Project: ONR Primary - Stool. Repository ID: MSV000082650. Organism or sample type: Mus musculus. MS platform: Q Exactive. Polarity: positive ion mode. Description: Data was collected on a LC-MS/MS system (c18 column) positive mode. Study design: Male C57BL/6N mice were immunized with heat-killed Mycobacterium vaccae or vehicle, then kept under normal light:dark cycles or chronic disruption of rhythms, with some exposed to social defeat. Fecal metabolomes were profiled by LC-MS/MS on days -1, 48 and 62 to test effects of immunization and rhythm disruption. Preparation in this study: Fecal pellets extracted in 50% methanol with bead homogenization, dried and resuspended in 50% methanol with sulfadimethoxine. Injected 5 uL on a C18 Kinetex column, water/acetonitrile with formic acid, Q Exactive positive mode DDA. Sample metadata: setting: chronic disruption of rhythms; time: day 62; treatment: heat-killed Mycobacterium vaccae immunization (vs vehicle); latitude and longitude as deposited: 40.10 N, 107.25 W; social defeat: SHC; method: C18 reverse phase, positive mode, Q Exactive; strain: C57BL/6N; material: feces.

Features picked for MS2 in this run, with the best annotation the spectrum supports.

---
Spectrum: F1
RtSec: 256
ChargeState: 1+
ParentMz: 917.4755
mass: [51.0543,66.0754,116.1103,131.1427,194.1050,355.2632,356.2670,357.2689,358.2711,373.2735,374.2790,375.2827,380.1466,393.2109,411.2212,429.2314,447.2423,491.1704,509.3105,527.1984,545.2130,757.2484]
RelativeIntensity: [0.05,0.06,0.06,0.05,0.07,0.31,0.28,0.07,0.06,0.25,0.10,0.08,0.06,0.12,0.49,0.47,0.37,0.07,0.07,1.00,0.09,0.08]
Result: Unassigned.

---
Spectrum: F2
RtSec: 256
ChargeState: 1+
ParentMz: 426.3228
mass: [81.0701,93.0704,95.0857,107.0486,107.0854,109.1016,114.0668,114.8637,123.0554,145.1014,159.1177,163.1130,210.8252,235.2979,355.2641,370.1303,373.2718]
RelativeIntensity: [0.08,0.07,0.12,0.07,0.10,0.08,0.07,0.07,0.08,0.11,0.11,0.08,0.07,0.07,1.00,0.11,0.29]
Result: [M+NH4]+ of C24H40O5: cholic acid, CC(CCC(=O)O)C1CCC2C3C(O)CC4CC(O)CCC4(C)C3CC(O)C12C, or an isomer much like it. Confidence 0.95.
Candidates for C24H40O5 [M+NH4]+, with the chance of each: cholic acid, CC(CCC(=O)O)C1CCC2C3C(O)CC4CC(O)CCC4(C)C3CC(O)C12C: 0.23 | CC(CCC(=O)O)C1C(O)CC2C3C(O)CC4CCCCC4(C)C3CC(O)C21C: 0.06 | avicholic acid, CC(CCC(=O)O)C1C(O)CC2C3C(O)CC4CC(O)CCC4(C)C3CCC21C: 0.05 | 1,3,12-Trihydroxycholan-24-oic acid, CC(CCC(=O)O)C1CCC2C3CCC4CC(O)CC(O)C4(C)C3CC(O)C12C: 0.04 | 3alpha,12alpha,15alpha-Trihydroxy-5beta-cholan-24-oic Acid, CC(CCC(=O)O)C1CC(O)C2C3CCC4CC(O)CCC4(C)C3CC(O)C12C: 0.03 | other: 0.59

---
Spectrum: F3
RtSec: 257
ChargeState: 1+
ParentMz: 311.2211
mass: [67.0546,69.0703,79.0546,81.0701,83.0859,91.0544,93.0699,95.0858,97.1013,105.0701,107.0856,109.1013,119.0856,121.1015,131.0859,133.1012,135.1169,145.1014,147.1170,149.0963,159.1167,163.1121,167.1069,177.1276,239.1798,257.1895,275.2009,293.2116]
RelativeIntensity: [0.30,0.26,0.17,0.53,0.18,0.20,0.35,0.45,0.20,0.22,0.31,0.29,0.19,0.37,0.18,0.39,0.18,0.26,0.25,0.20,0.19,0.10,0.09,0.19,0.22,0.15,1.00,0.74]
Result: Composition C18H31O4+; not identified further. Confidence 1.00.

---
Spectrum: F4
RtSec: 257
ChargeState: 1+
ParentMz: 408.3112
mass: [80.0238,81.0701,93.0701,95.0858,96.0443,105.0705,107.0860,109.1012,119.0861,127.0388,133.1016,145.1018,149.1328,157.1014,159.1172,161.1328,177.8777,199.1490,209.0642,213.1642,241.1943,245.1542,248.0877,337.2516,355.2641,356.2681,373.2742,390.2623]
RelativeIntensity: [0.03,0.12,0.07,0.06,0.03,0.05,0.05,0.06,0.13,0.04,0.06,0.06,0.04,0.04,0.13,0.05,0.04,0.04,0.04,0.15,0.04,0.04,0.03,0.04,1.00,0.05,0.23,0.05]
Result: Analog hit: ChenoDeoxyCholic acid | CC(CCC(=O)O)C1CCC2C3C(O)CC4CC(O)CCC4(C)C3CCC12C | [M+NH4]+ | delta -2.0157 | -H2. 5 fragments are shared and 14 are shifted. That gives C24H38O4 ([M+NH4]+). The formula is firmer than the structure.

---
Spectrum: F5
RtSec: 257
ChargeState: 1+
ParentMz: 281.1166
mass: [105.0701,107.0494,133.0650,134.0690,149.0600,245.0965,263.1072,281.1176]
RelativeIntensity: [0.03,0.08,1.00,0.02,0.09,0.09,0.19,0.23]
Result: Peaks explained: 263.1072 C18H15O2+, 245.0965 C18H13O+, 133.0650 C9H9O+. Composition C18H17O3+; not identified further. Confidence 0.98.
Candidates for C18H18O4 [M+H-H2O]+, with the chance of each: Enterolactone, O=C1OCC(Cc2cccc(O)c2)C1Cc1cccc(O)c1: 0.30 | other: 0.70

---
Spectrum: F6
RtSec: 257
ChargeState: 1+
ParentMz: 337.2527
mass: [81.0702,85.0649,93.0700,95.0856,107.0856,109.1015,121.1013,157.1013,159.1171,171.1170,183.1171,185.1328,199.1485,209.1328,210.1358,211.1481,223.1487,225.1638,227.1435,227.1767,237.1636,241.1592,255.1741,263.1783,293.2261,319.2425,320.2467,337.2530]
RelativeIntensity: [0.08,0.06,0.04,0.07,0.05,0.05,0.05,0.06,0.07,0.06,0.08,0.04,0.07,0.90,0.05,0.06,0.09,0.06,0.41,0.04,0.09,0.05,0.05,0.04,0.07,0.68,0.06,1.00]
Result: Best ion formula, uncertain: C24H33O+. Confidence 0.84.

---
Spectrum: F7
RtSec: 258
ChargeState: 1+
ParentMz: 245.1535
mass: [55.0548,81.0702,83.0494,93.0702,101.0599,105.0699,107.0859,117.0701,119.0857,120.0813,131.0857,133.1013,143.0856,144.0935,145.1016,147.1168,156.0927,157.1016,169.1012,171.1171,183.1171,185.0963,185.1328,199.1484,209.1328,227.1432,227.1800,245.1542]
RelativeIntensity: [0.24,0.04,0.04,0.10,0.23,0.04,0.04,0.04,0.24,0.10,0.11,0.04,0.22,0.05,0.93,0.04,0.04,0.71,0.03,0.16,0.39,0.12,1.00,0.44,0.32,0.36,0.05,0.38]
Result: Composition C16H21O2+; not identified further. Confidence 0.99.

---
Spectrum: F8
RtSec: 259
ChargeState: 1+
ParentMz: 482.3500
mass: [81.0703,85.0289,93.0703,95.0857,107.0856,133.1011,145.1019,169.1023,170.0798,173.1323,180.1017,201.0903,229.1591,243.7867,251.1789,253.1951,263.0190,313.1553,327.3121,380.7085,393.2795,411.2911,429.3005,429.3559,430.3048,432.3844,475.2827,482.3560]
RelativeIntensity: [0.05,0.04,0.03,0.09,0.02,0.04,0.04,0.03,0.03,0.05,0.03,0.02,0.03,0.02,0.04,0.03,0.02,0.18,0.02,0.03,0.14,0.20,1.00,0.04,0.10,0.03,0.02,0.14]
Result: C27H48NO6+; most likely C27H44O6 as [M+NH4]+. No structure assigned. Confidence 0.92.
Candidates for C27H44O6 [M+NH4]+, with the chance of each: Ecdysone, CC(C(O)CCC(C)(C)O)C1CCC2(O)C3=CC(=O)C4CC(O)C(O)CC4(C)C3CCC12C: 0.13 | CC(=CCCC(C)C1CCC2C3C(O)C(O)C4CC(O)CCC4(C)C3CC(O)C12C)C(=O)O: 0.04 | CC(CCCC(C)C1CCC2C3C(CCC12C)C1(C)CCC(O)(O)CC1=CC3(O)O)C(=O)O: 0.03 | other: 0.80

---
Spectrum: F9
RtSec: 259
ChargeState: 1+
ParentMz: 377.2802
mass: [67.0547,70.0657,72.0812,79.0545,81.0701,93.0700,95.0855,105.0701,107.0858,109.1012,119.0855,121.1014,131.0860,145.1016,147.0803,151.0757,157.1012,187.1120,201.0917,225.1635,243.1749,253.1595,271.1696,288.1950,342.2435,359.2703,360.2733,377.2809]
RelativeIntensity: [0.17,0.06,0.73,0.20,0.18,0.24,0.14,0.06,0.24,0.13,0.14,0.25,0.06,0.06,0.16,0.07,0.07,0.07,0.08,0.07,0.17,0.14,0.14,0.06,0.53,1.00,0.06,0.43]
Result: Fragment formulas: 359.2703 C22H35N2O2+, 342.2435 C22H32NO2+, 72.0812 C4H10N+. C22H37N2O3+; most likely C22H36N2O3 as [M+H]+. No structure assigned. Confidence 0.93.

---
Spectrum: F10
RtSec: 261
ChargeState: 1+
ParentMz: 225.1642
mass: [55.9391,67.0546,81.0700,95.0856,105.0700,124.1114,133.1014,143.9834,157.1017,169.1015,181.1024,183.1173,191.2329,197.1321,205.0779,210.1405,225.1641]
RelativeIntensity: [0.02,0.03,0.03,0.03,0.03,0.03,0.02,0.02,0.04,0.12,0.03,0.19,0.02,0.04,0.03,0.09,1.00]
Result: Composition C17H21+; not identified further. Confidence 1.00.

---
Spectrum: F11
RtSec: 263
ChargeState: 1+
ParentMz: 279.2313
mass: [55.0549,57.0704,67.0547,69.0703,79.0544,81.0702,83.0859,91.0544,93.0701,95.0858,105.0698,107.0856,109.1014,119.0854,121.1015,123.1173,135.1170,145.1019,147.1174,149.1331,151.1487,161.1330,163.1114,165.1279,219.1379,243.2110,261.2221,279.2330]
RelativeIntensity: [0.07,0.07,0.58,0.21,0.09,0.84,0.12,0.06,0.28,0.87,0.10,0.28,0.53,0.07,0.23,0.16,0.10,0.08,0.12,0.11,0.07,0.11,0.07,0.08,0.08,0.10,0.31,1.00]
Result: Fragment formulas: 95.0858 C7H11+, 81.0702 C6H9+, 67.0547 C5H7+. Composition C18H31O2+; not identified further. Confidence 1.00.

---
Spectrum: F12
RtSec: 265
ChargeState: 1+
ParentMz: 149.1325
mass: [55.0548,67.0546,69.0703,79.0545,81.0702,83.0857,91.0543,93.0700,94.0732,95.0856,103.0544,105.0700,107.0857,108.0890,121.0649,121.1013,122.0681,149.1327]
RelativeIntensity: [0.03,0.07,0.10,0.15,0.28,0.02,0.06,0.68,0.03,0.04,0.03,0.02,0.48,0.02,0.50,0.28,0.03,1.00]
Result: Assigned ions: 121.1013 C9H13+, 107.0857 C8H11+, 93.0700 C7H9+, 81.0702 C6H9+. Composition C11H17+; not identified further. Confidence 1.00.

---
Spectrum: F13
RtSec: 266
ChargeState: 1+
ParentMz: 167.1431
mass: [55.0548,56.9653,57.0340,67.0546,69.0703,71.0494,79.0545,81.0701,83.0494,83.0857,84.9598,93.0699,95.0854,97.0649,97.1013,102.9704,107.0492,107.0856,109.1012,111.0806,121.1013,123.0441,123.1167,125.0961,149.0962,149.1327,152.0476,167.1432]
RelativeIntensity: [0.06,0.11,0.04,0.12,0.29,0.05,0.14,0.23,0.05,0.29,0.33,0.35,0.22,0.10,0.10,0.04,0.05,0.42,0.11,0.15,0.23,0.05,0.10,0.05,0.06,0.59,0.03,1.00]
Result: Main product ions: 149.1327 C11H17+, 121.1013 C9H13+, 107.0856 C8H11+, 93.0699 C7H9+, 83.0857 C6H11+, 69.0703 C5H9+. Composition C11H19O+; not identified further. Confidence 1.00.

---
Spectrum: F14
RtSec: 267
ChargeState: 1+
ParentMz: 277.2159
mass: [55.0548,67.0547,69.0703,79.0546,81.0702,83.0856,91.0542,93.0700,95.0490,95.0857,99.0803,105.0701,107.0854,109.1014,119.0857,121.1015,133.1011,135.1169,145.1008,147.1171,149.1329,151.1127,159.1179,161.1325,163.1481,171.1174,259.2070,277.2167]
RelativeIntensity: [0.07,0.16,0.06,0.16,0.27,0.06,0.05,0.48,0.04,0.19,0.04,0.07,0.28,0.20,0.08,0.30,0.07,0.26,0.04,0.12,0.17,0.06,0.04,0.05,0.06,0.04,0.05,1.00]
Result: Assigned ions: 121.1015 C9H13+, 107.0854 C8H11+, 93.0700 C7H9+. Composition C18H29O2+; not identified further. Confidence 1.00.

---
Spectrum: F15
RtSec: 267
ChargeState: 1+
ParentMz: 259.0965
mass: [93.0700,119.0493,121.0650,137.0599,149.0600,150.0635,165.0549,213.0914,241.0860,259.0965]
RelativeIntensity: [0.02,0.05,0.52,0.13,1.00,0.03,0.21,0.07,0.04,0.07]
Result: C15H14O4, seen as [M+H]+; assigned to O-Desmethylangolensin, CC(C(=O)c1ccc(O)cc1O)c1ccc(O)cc1. Class: Stilbenes. Confidence 0.97.
Candidates for C15H14O4 [M+H]+, with the chance of each: O-Desmethylangolensin, CC(C(=O)c1ccc(O)cc1O)c1ccc(O)cc1: 0.97 | other: 0.03

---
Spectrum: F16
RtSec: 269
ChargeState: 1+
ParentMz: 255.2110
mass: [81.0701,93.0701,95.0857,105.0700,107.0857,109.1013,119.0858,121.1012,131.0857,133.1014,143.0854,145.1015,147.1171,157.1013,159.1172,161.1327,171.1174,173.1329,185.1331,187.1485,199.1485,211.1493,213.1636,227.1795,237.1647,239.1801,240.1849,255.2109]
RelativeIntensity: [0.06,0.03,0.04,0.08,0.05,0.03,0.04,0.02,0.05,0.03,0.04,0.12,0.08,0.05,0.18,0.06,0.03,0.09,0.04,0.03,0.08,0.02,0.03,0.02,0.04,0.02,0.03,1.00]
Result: Composition C19H27+; not identified further. Confidence 0.96.
Candidates, with the chance of each: Androsterone, CC12CCC3C(CCC4CC(O)CCC43C)C1CCC2=O as [M+H-2H2O]+: 0.17 | CC12CCCC1C1=CC=C3C=CCCC3(C)C1CC2 as [M+H]+: 0.16 | other: 0.67

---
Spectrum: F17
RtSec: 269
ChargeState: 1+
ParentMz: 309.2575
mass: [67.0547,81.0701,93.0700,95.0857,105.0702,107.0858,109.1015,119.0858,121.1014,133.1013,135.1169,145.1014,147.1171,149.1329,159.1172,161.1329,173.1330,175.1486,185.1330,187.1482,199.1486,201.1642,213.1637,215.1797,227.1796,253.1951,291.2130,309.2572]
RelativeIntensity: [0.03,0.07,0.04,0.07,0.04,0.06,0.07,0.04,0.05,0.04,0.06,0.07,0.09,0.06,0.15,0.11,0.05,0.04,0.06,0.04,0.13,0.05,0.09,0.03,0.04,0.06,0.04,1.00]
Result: Composition C23H33+; not identified further. Another ion of the same compound would help confirm this. Confidence 0.95.

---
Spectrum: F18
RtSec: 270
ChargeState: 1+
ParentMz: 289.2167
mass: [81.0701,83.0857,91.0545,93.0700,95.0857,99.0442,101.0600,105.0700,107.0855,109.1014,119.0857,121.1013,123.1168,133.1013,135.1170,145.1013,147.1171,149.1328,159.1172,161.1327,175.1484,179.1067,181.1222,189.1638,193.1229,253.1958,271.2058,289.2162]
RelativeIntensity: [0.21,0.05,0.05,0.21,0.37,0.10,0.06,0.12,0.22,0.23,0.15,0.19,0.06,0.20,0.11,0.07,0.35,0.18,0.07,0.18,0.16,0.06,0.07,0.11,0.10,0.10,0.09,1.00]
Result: Assigned ions: 147.1171 C11H15+, 109.1014 C8H13+, 95.0857 C7H11+. Composition C19H29O2+; not identified further. Confidence 1.00.

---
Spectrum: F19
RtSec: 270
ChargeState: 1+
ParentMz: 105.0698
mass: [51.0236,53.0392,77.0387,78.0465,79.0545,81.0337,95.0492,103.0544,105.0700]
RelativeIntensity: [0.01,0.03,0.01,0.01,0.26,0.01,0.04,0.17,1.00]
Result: Composition C8H9+; not identified further. Confidence 1.00.

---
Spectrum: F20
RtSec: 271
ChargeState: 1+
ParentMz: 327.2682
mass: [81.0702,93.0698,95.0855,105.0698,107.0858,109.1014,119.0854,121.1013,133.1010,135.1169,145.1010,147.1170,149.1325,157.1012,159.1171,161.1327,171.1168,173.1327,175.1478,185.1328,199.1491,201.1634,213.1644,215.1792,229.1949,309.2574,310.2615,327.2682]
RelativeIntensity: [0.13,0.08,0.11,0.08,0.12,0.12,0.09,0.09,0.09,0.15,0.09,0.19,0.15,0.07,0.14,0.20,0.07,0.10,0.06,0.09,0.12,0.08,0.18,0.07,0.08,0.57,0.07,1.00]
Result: Peaks explained: 309.2574 C23H33+, 213.1644 C16H21+, 161.1327 C12H17+, 147.1170 C11H15+. Composition C23H35O+; not identified further. Confidence 0.99.

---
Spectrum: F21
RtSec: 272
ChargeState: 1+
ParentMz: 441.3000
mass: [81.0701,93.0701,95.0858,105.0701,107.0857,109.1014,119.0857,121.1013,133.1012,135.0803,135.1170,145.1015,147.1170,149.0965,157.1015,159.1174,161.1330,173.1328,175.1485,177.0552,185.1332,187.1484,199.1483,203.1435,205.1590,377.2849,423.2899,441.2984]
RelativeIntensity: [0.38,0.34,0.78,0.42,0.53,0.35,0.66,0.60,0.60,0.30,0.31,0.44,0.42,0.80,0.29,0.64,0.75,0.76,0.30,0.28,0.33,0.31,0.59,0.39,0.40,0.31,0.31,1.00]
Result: Fragment formulas: 173.1328 C13H17+, 149.0965 C10H13O+, 95.0858 C7H11+. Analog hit: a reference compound | COC(=O)C1(C)CCC2(C)CCC3(C)C(=C2C1)CC(=O)C1C2(C)CCC(=O)C(C)(C)C2CCC13C | [M+H]+ | delta -42.0470 | -C3H6. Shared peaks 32, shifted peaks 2. Formula C28H40O4, [M+H]+. Treat the relationship as a lead only.

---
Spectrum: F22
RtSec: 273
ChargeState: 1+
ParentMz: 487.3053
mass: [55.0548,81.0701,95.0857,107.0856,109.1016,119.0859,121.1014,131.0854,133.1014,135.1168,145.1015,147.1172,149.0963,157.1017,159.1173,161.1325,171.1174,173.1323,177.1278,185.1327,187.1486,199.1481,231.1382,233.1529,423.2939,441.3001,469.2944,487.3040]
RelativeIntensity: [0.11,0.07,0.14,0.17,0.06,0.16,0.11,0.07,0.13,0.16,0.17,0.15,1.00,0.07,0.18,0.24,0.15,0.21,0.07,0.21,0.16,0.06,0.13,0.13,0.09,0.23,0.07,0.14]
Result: Composition C29H43O6+; not identified further. Confidence 1.00.
